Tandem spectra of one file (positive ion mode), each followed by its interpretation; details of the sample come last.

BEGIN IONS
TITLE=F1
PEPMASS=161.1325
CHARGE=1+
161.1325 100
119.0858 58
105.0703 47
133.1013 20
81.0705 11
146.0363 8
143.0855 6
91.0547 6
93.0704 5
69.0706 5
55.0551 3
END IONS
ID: The ion is C12H17+. (p = 0.99). RT 4.8 min.
Annotated peaks: 161.1325 C12H17+ precursor; 133.1013 C10H13+ (C2H4 lost); 119.0858 C9H11+ (C3H6 lost); 105.0703 C8H9+ (C4H8 lost); 93.0704 C7H9+ (C5H8 lost); 91.0547 C7H7+ (C5H10 lost); 81.0705 C6H9+ (C6H8 lost); 69.0706 C5H9+ (C7H8 lost); 55.0551 C4H7+ (C8H10 lost)

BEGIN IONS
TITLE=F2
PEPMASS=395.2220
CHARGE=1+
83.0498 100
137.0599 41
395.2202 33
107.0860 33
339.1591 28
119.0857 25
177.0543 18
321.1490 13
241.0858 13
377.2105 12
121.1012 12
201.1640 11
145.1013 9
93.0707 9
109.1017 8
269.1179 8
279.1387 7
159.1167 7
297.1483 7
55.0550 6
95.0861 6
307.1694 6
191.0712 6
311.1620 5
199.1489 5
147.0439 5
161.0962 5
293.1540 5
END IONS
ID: The ion is C25H31O4+. (p = 0.97). RT 4.8 min.
Annotated peaks: 395.2202 C25H31O4+ precursor; 377.2105 C25H29O3+ (H2O lost); 339.1591 C21H23O4+ (C4H8 lost); 321.1490 C21H21O3+ (C4H10O lost); 307.1694 C21H23O2+ (C4H8O2 lost); 297.1483 C19H21O3+ (C6H10O lost); 293.1540 C20H21O2+ (C5H10O2 lost); 279.1387 C19H19O2+ (C6H12O2 lost); 269.1179 C17H17O3+ (C8H14O lost); 241.0858 C15H13O3+ (C10H18O lost); 201.1640 C15H21+ (C10H10O4 lost); 199.1489 C15H19+ (C10H12O4 lost); 191.0712 C11H11O3+; 177.0543 C10H9O3+; 161.0962 C11H13O+; 159.1167 C12H15+; 147.0439 C9H7O2+; 145.1013 C11H13+; 137.0599 C8H9O2+; 121.1012 C9H13+; 119.0857 C9H11+; 109.1017 C8H13+; 107.0860 C8H11+; 95.0861 C7H11+; 93.0707 C7H9+; 83.0498 C5H7O+; 55.0550 C4H7+

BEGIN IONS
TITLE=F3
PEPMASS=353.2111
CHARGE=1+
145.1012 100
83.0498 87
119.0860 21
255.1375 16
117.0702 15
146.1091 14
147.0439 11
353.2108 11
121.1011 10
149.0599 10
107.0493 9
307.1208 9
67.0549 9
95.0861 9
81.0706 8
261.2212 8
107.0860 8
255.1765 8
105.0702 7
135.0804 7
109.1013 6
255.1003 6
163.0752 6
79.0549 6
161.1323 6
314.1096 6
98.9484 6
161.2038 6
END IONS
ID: Ion formula probably C23H29O3+. (p = 0.80). RT 4.8 min.
Annotated peaks: 353.2108 C23H29O3+ precursor; 255.1375 C17H19O2+ (C6H10O lost); 163.0752 C10H11O2+ (C13H18O lost); 161.1323 C12H17+ (C11H12O3 lost); 149.0599 C9H9O2+; 147.0439 C9H7O2+; 146.1091 C11H14+•; 145.1012 C11H13+; 135.0804 C9H11O+; 121.1011 C9H13+; 119.0860 C9H11+; 117.0702 C9H9+; 109.1013 C8H13+; 107.0860 C8H11+; 107.0493 C7H7O+; 105.0702 C8H9+; 95.0861 C7H11+; 83.0498 C5H7O+; 81.0706 C6H9+; 79.0549 C6H7+; 67.0549 C5H7+

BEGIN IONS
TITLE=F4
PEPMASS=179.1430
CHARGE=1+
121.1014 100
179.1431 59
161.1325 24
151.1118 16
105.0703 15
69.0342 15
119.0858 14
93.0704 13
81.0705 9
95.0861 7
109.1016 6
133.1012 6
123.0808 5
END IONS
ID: The ion is C12H19O+. (p = 1.00). RT 4.8 min.
Annotated peaks: 179.1431 C12H19O+ precursor; 161.1325 C12H17+ (H2O lost); 151.1118 C10H15O+ (C2H4 lost); 133.1012 C10H13+ (C2H6O lost); 123.0808 C8H11O+ (C4H8 lost); 121.1014 C9H13+ (C3H6O lost); 119.0858 C9H11+ (C3H8O lost); 109.1016 C8H13+ (C4H6O lost); 105.0703 C8H9+ (C4H10O lost); 95.0861 C7H11+ (C5H8O lost); 93.0704 C7H9+ (C5H10O lost); 81.0705 C6H9+ (C6H10O lost); 69.0342 C4H5O+ (C8H14 lost)

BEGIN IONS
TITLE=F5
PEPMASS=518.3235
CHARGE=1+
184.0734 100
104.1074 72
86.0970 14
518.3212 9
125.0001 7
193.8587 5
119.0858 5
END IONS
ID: [M+H]+ of LPC 18:3, C26H48NO7P (rule-based lipid annotation). RT 4.8 min.
Annotated peaks: 518.3212 C26H49NO7P+ precursor; 184.0734 C5H15NO4P+; 125.0001 C2H6O4P+; 119.0858 C9H11+; 104.1074 C5H14NO+; 86.0970 C5H12N+

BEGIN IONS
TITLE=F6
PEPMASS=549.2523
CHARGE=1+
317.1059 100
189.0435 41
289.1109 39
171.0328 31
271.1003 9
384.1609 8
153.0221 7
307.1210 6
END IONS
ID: Not annotated. RT 4.9 min.

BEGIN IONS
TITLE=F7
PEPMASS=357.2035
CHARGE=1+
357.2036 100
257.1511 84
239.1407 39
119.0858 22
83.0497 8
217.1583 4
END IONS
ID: Likely formula C20H30O4 ([M+Na]+, ion C20H30NaO4+). Class: Prenol lipids. (p = 0.99). RT 4.9 min.
Annotated peaks: 357.2036 C20H30NaO4+ precursor; 257.1511 C15H22NaO2+ (C5H8O2 lost); 239.1407 C15H20NaO+ (C5H10O3 lost); 217.1583 C15H21O+ (C5H9NaO3 lost); 119.0858 C9H11+; 83.0497 C5H7O+
Chance of each structure for C20H30O4 [M+Na]+: Lapidine, CC=C(C)C(=O)OC1CC(C)=CC(=O)C2(C)CCC(O)(C(C)C)C12 0.26; Crispanone, CC=C(C)C(=O)OC1C=C(C)CCC2(O)C(C(C)C)CC(=O)C12C 0.19; CC=C(C)C(=O)OC1CCC2=CC(=O)C(C(C)(C)O)CC2(C)C1C 0.03; none of these 0.52

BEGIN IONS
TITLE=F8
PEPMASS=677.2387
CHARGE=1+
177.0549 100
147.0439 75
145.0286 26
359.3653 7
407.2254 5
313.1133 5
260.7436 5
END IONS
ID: The ion is C40H37O10+. (p = 0.93). RT 5.0 min.
Annotated peaks: 313.1133 C11H21O10+; 177.0549 C10H9O3+; 147.0439 C9H7O2+; 145.0286 C9H5O2+
Chance of each structure for C20H18O5 [2M+H]+: Demethoxycurcumin, COc1cc(C=CC(=O)CC(=O)C=Cc2ccc(O)cc2)ccc1O 0.30; none of these 0.70

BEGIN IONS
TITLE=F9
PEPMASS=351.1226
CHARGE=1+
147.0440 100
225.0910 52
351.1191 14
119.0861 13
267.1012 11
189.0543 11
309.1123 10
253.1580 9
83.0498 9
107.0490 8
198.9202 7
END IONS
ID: The ion is C21H19O5+. (p = 0.99). RT 5.0 min.
Annotated peaks: 309.1123 C19H17O4+ (C2H2O lost); 267.1012 C17H15O3+ (C4H4O2 lost); 225.0910 C15H13O2+ (C6H6O3 lost); 189.0543 C11H9O3+ (C10H10O2 lost); 147.0440 C9H7O2+; 119.0861 C9H11+; 107.0490 C7H7O+; 83.0498 C5H7O+

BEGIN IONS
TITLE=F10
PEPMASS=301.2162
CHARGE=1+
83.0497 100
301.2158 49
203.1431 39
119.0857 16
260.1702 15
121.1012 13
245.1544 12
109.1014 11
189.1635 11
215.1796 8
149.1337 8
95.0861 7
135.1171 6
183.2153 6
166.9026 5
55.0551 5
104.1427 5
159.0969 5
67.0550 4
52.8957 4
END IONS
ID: The ion is C20H29O2+. Class: Prenol lipids. (p = 0.99). RT 5.1 min.
Annotated peaks: 301.2158 C20H29O2+ precursor; 245.1544 C16H21O2+ (C4H8 lost); 215.1796 C16H23+ (C4H6O2 lost); 203.1431 C14H19O+ (C6H10O lost); 189.1635 C14H21+ (C6H8O2 lost); 149.1337 C11H17+ (C9H12O2 lost); 135.1171 C10H15+ (C10H14O2 lost); 121.1012 C9H13+ (C11H16O2 lost); 119.0857 C9H11+ (C11H18O2 lost); 109.1014 C8H13+ (C12H16O2 lost); 95.0861 C7H11+; 83.0497 C5H7O+; 67.0550 C5H7+; 55.0551 C4H7+
Chance of each structure for C20H28O2 [M+H]+: CC(C)=CC(=O)C=C(C)C1CCC=C(C)C1C(=O)C=C(C)C 0.18; CC(C)=CC(=O)C=C(C)C1CC=C(C)C(C(=O)C=C(C)C)C1 0.05; 13-(furan-3-yl)-2,6,10-trimethyltrideca-2,6,10-trien-4-one, CC(C)=CC(=O)CC(C)=CCCC(C)=CCCc1ccoc1 0.05; CC(C)=CC(=O)C=C(C)C1CCC2(C)CC(=O)C=C(C)C2C1 0.04; none of these 0.68

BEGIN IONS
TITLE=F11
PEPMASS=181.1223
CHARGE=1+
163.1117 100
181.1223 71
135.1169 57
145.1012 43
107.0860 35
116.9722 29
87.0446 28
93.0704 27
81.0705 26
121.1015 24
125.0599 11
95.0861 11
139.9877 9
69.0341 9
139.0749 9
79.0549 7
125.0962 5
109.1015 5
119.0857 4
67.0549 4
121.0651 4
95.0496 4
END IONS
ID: Level 2: Dihydroactinidiolide | C11H16O2 | [M+H]+ | CC1(C)CCCC2(C)OC(=O)C=C12. Belongs to Organoheterocyclic compounds / Benzofurans. RT 5.2 min.
Annotated peaks: 181.1223 C11H17O2+ precursor; 163.1117 C11H15O+ (H2O lost); 145.1012 C11H13+ (2 H2O lost); 139.0749 C8H11O2+ (C3H6 lost); 135.1169 C10H15+ (CH2O2 lost); 125.0599 C7H9O2+ (C4H8 lost); 121.1015 C9H13+ (C2H4O2 lost); 121.0651 C8H9O+ (C3H8O lost); 119.0857 C9H11+ (C2H6O2 lost); 109.1015 C8H13+ (C3H4O2 lost); 107.0860 C8H11+ (C3H6O2 lost); 95.0861 C7H11+ (C4H6O2 lost); 93.0704 C7H9+ (C4H8O2 lost); 81.0705 C6H9+ (C5H8O2 lost); 79.0549 C6H7+ (C5H10O2 lost); 69.0341 C4H5O+ (C7H12O lost); 67.0549 C5H7+ (C6H10O2 lost)

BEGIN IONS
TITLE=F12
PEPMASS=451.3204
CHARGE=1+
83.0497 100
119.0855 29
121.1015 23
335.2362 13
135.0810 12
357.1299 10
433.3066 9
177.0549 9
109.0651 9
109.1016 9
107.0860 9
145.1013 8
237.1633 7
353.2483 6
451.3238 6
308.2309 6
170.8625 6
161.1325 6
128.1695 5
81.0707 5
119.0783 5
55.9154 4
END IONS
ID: The ion is C30H43O3+. (p = 1.00). RT 5.3 min.
Annotated peaks: 451.3238 C30H43O3+ precursor; 353.2483 C24H33O2+ (C6H10O lost); 335.2362 C24H31O+ (C6H12O2 lost); 237.1633 C18H21+; 177.0549 C10H9O3+; 161.1325 C12H17+; 145.1013 C11H13+; 135.0810 C9H11O+; 121.1015 C9H13+; 119.0855 C9H11+; 109.1016 C8H13+; 109.0651 C7H9O+; 107.0860 C8H11+; 83.0497 C5H7O+; 81.0707 C6H9+

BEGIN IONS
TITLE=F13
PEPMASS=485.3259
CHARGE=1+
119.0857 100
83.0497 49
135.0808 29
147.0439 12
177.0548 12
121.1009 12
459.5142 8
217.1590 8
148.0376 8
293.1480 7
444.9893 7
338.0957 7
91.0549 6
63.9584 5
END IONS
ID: The ion is C30H45O5+. (p = 0.96). RT 5.3 min.
Annotated peaks: 217.1590 C15H21O+; 177.0548 C10H9O3+; 147.0439 C9H7O2+; 135.0808 C9H11O+; 121.1009 C9H13+; 119.0857 C9H11+; 91.0549 C7H7+; 83.0497 C5H7O+

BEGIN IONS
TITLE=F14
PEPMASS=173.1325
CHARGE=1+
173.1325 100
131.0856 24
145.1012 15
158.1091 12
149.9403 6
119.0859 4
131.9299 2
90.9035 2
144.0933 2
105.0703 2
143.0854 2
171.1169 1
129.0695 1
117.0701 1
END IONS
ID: The ion is C13H17+. (p = 1.00). RT 5.3 min.
Annotated peaks: 173.1325 C13H17+ precursor; 158.1091 C12H14+•; 145.1012 C11H13+ (C2H4 lost); 143.0854 C11H11+ (C2H6 lost); 131.0856 C10H11+ (C3H6 lost); 129.0695 C10H9+ (C3H8 lost); 119.0859 C9H11+ (C4H6 lost); 117.0701 C9H9+ (C4H8 lost); 105.0703 C8H9+ (C5H8 lost)

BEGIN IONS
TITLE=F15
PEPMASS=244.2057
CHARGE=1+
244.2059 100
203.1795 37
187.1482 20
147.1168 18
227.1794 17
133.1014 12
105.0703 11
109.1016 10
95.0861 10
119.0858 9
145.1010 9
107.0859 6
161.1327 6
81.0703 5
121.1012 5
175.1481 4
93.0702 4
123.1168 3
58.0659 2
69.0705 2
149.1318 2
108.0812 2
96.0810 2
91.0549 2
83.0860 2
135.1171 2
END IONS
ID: The ion is C17H26N+. (p = 0.98). RT 5.4 min.
Annotated peaks: 244.2059 C17H26N+ precursor; 227.1794 C17H23+ (NH3 lost); 203.1795 C15H23+ (C2H3N lost); 187.1482 C14H19+ (C3H7N lost); 175.1481 C13H19+ (C4H7N lost); 161.1327 C12H17+ (C5H9N lost); 149.1318 C11H17+ (C6H9N lost); 147.1168 C11H15+ (C6H11N lost); 145.1010 C11H13+ (C6H13N lost); 135.1171 C10H15+ (C7H11N lost); 133.1014 C10H13+ (C7H13N lost); 123.1168 C9H15+ (C8H11N lost); 121.1012 C9H13+ (C8H13N lost); 119.0858 C9H11+ (C8H15N lost); 109.1016 C8H13+ (C9H13N lost); 108.0812 C7H10N+ (C10H16 lost); 107.0859 C8H11+ (C9H15N lost); 105.0703 C8H9+ (C9H17N lost); 96.0810 C6H10N+ (C11H16 lost); 95.0861 C7H11+ (C10H15N lost); 93.0702 C7H9+ (C10H17N lost); 91.0549 C7H7+ (C10H19N lost); 83.0860 C6H11+ (C11H15N lost); 81.0703 C6H9+ (C11H17N lost); 69.0705 C5H9+ (C12H17N lost); 58.0659 C3H8N+ (C14H18 lost)

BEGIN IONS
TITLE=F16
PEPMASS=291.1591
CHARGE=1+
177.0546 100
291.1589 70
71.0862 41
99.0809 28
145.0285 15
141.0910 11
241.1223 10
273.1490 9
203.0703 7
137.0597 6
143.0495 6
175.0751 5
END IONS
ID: The ion is C17H23O4+. (p = 1.00). RT 5.4 min.
Annotated peaks: 291.1589 C17H23O4+ precursor; 273.1490 C17H21O3+ (H2O lost); 241.1223 C16H17O2+ (CH6O2 lost); 203.0703 C12H11O3+ (C5H12O lost); 177.0546 C10H9O3+ (C7H14O lost); 175.0751 C11H11O2+ (C6H12O2 lost); 145.0285 C9H5O2+ (C8H18O2 lost); 143.0495 C10H7O+ (C7H16O3 lost); 141.0910 C8H13O2+ (C9H10O2 lost); 137.0597 C8H9O2+ (C9H14O2 lost); 99.0809 C6H11O+ (C11H12O3 lost); 71.0862 C5H11+

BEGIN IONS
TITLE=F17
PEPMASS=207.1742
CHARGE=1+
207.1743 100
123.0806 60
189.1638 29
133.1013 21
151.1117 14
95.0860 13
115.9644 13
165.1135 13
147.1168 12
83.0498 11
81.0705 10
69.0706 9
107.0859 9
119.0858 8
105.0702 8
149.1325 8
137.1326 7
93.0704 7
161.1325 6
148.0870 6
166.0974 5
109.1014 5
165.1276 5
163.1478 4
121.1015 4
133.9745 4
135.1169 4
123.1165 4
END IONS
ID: The ion is C14H23O+. (p = 1.00). RT 5.4 min.
Annotated peaks: 207.1743 C14H23O+ precursor; 189.1638 C14H21+ (H2O lost); 165.1276 C11H17O+ (C3H6 lost); 163.1478 C12H19+ (C2H4O lost); 161.1325 C12H17+ (C2H6O lost); 151.1117 C10H15O+ (C4H8 lost); 149.1325 C11H17+ (C3H6O lost); 147.1168 C11H15+ (C3H8O lost); 137.1326 C10H17+ (C4H6O lost); 135.1169 C10H15+ (C4H8O lost); 133.1013 C10H13+ (C4H10O lost); 123.1165 C9H15+ (C5H8O lost); 123.0806 C8H11O+ (C6H12 lost); 121.1015 C9H13+ (C5H10O lost); 119.0858 C9H11+ (C5H12O lost); 109.1014 C8H13+ (C6H10O lost); 107.0859 C8H11+ (C6H12O lost); 105.0702 C8H9+ (C6H14O lost); 95.0860 C7H11+ (C7H12O lost); 93.0704 C7H9+ (C7H14O lost); 83.0498 C5H7O+ (C9H16 lost); 81.0705 C6H9+ (C8H14O lost); 69.0706 C5H9+ (C9H14O lost)

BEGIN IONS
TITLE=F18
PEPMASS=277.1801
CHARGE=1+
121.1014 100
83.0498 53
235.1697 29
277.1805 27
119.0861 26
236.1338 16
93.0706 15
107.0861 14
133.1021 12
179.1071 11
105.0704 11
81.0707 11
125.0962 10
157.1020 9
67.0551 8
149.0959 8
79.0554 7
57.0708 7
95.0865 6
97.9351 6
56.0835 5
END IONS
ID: The ion is C17H25O3+. (p = 0.99). RT 5.5 min.
Annotated peaks: 277.1805 C17H25O3+ precursor; 235.1697 C15H23O2+ (C2H2O lost); 179.1071 C11H15O2+ (C6H10O lost); 157.1020 C12H13+ (C5H12O3 lost); 149.0959 C10H13O+ (C7H12O2 lost); 133.1021 C10H13+ (C7H12O3 lost); 125.0962 C8H13O+ (C9H12O2 lost); 121.1014 C9H13+ (C8H12O3 lost); 119.0861 C9H11+ (C8H14O3 lost); 107.0861 C8H11+ (C9H14O3 lost); 105.0704 C8H9+ (C9H16O3 lost); 95.0865 C7H11+ (C10H14O3 lost); 93.0706 C7H9+ (C10H16O3 lost); 83.0498 C5H7O+ (C12H18O2 lost); 81.0707 C6H9+ (C11H16O3 lost); 67.0551 C5H7+; 57.0708 C4H9+

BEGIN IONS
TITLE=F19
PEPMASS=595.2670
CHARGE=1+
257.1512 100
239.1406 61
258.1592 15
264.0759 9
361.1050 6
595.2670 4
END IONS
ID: No annotation. RT 5.5 min.

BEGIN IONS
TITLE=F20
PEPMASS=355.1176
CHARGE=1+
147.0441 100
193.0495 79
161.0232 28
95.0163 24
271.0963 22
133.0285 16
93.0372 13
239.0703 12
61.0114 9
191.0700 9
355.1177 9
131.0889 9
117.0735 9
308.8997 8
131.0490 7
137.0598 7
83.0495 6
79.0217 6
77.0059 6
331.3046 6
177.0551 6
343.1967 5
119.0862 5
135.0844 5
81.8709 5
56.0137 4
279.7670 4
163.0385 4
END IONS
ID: Likely formula C20H18O6 ([M+H]+, ion C20H19O6+). (p = 0.94). RT 5.5 min.
Annotated peaks: 355.1177 C20H19O6+ precursor; 271.0963 C16H15O4+ (C4H4O2 lost); 239.0703 C15H11O3+ (C5H8O3 lost); 193.0495 C10H9O4+ (C10H10O2 lost); 191.0700 C11H11O3+ (C9H8O3 lost); 177.0551 C10H9O3+ (C10H10O3 lost); 163.0385 C9H7O3+ (C11H12O3 lost); 161.0232 C9H5O3+ (C11H14O3 lost); 147.0441 C9H7O2+; 137.0598 C8H9O2+; 133.0285 C8H5O2+; 131.0490 C9H7O+; 119.0862 C9H11+; 83.0495 C5H7O+

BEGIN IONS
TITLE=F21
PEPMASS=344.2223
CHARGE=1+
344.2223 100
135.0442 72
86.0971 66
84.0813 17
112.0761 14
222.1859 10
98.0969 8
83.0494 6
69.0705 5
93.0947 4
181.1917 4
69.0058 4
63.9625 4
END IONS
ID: Putatively Piperolein B (C21H29NO3, [M+H]+): O=C(CCCCCCC=Cc1ccc2c(c1)OCO2)N1CCCCC1. Belongs to Benzodioxoles. RT 5.6 min.
Annotated peaks: 344.2223 C21H30NO3+ precursor; 222.1859 C14H24NO+ (*C=CCCCCCCC(=O)N1CCCCC1); 135.0442 C8H7O2+; 112.0761 C6H10NO+ (*C(=O)N1CCCCC1); 98.0969 C6H12N+; 86.0971 C5H12N+ (*N1CCCCC1); 84.0813 C5H10N+ tetrahydropyridinium (piperidine type); 69.0705 C5H9+

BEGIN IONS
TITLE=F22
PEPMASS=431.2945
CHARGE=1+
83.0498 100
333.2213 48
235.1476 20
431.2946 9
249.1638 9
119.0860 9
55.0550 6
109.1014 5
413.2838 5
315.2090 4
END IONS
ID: Ion formula probably C30H39O2+. (p = 0.67). RT 5.6 min.
Annotated peaks: 431.2946 C30H39O2+ precursor; 413.2838 C30H37O+ (H2O lost); 333.2213 C24H29O+ (C6H10O lost); 249.1638 C19H21+ (C11H18O2 lost); 235.1476 C18H19+ (C12H20O2 lost); 119.0860 C9H11+; 109.1014 C8H13+; 83.0498 C5H7O+; 55.0550 C4H7+

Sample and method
Study organism: Homo sapiens
Acquired on: Q Exactive
Sample: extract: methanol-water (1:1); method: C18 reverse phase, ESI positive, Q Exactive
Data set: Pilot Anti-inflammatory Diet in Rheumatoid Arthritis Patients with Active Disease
